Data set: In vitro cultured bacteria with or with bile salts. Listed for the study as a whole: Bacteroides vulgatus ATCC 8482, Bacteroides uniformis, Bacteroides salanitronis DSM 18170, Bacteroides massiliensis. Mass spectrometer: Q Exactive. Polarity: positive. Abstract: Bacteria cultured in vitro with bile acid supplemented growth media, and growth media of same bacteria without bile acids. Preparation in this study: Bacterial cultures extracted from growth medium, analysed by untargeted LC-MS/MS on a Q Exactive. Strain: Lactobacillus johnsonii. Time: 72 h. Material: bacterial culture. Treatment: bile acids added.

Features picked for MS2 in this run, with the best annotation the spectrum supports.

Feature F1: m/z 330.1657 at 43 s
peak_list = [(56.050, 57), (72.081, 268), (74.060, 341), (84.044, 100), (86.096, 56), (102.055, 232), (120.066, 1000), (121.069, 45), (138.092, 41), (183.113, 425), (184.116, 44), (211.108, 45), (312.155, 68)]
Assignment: The ion is C14H24N3O6+. (p = 1.00).
Peaks: m/z 312.155 C14H22N3O5+ (H2O lost); m/z 211.108 C10H15N2O3+; m/z 183.113 C9H15N2O2+; m/z 138.092 C8H12NO+; m/z 120.066 C4H10NO3+; m/z 102.055 C4H8NO2+; m/z 86.096 C5H12N+; m/z 84.044 C4H6NO+; m/z 74.060 C3H8NO+; m/z 72.081 C4H10N+; m/z 56.050 C3H6N+

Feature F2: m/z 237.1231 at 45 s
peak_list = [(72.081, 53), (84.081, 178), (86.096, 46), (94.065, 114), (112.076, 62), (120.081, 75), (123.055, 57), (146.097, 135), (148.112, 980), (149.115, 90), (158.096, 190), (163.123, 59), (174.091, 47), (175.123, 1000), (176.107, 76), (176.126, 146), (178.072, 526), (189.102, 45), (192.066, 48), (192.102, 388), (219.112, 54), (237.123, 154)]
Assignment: The ion is C12H17N2O3+. (p = 0.95).
Peaks: m/z 237.123 C12H17N2O3+ precursor; m/z 219.112 C12H15N2O2+ (H2O lost); m/z 192.102 C11H14NO2+ (CH3NO lost); m/z 192.066 C10H10NO3+ (C2H7N lost); m/z 189.102 C11H13N2O+ (CH4O2 lost); m/z 176.107 C11H14NO+ (CH3NO2 lost); m/z 175.123 C11H15N2+ (CH2O3 lost); m/z 174.091 C11H12NO+ (CH5NO2 lost); m/z 163.123 C10H15N2+ (C2H2O3 lost); m/z 158.096 C11H12N+ (CH5NO3 lost); m/z 148.112 C10H14N+ (C2H3NO3 lost); m/z 146.097 C10H12N+ (C2H5NO3 lost); m/z 123.055 C6H7N2O+; m/z 120.081 C8H10N+; m/z 112.076 C6H10NO+; m/z 94.065 C6H8N+; m/z 86.096 C5H12N+; m/z 84.081 C5H10N+; m/z 72.081 C4H10N+

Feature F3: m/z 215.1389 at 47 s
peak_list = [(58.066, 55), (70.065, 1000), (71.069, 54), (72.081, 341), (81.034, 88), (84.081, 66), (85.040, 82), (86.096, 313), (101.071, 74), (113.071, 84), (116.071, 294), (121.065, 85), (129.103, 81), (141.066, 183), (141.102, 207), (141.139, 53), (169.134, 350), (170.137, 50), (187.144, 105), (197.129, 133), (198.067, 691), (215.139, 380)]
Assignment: The ion is C10H19N2O3+. May be an in-source fragment. (p = 1.00).
Peaks: m/z 215.139 C10H19N2O3+ precursor; m/z 197.129 C10H17N2O2+ (H2O lost); m/z 187.144 C9H19N2O2+ (CO lost); m/z 169.134 C9H17N2O+ (CH2O2 lost); m/z 141.139 C8H17N2+ (C2H2O3 lost); m/z 141.102 C7H13N2O+ (C3H6O2 lost); m/z 141.066 C6H9N2O2+ (C4H10O lost); m/z 129.103 C6H13N2O+ (C4H6O2 lost); m/z 121.065 C8H9O+ (C2H10N2O2 lost); m/z 116.071 C5H10NO2+ (C5H9NO lost); m/z 113.071 C5H9N2O+; m/z 101.071 C4H9N2O+; m/z 86.096 C5H12N+; m/z 85.040 C3H5N2O+; m/z 84.081 C5H10N+; m/z 81.034 C5H5O+; m/z 72.081 C4H10N+; m/z 70.065 C4H8N+; m/z 58.066 C3H8N+

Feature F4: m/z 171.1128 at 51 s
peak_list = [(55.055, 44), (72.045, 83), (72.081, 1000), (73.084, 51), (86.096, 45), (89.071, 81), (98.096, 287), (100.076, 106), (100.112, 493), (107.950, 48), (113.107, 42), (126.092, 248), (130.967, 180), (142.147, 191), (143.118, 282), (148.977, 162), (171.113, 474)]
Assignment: Likely formula C8H14N2O2 ([M+H]+, ion C8H15N2O2+). Class: Carboxylic acids and derivatives. (p = 0.91).
Peaks: m/z 171.113 C8H15N2O2+ precursor; m/z 143.118 C7H15N2O+ (CO lost); m/z 126.092 C7H12NO+ (CH3NO lost); m/z 113.107 C6H13N2+ (C2H2O2 lost); m/z 100.112 C6H14N+ (C2HNO2 lost); m/z 100.076 C5H10NO+ (C3H5NO lost); m/z 98.096 C6H12N+ (C2H3NO2 lost); m/z 89.071 C3H9N2O+ (C5H6O lost); m/z 86.096 C5H12N+ (C3H3NO2 lost); m/z 72.081 C4H10N+ (C4H5NO2 lost); m/z 72.045 C3H6NO+ (C5H9NO lost); m/z 55.055 C4H7+
Candidates for C8H14N2O2 [M+H]+, with the chance of each: 41% 2-methyl-5-propan-2-yl-2,5-dihydropyrazine-3,6-diol, CC1N=C(O)C(C(C)C)N=C1O; 7% 3-methyl-6-propylpiperazine-2,5-dione, CCCC1NC(=O)C(C)NC1=O; 3% 2-(2-hydroxyethyl)-4-propyl-1,4-dihydroimidazol-5-one, CCCC1N=C(CCO)NC1=O; 49% other

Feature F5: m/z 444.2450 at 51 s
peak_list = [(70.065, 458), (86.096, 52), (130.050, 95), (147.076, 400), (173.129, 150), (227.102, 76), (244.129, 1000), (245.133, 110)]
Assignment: Likely formula C19H33N5O7 ([M+H]+, ion C19H34N5O7+). (p = 0.97).
Peaks: m/z 244.129 C10H18N3O4+; m/z 227.102 C10H15N2O4+; m/z 173.129 C8H17N2O2+; m/z 147.076 C5H11N2O3+; m/z 130.050 C5H8NO3+; m/z 86.096 C5H12N+; m/z 70.065 C4H8N+
Candidates for C19H33N5O7 [M+H]+, with the chance of each: 13% CCC(C)C(NC(=O)C(N)CO)C(=O)N1CCCC1C(=O)NC(CCC(N)=O)C(=O)O (in silico); 6% CC(C)CC(NC(=O)C(N)CO)C(=O)N1CCCC1C(=O)NC(CCC(N)=O)C(=O)O (in silico); 81% other
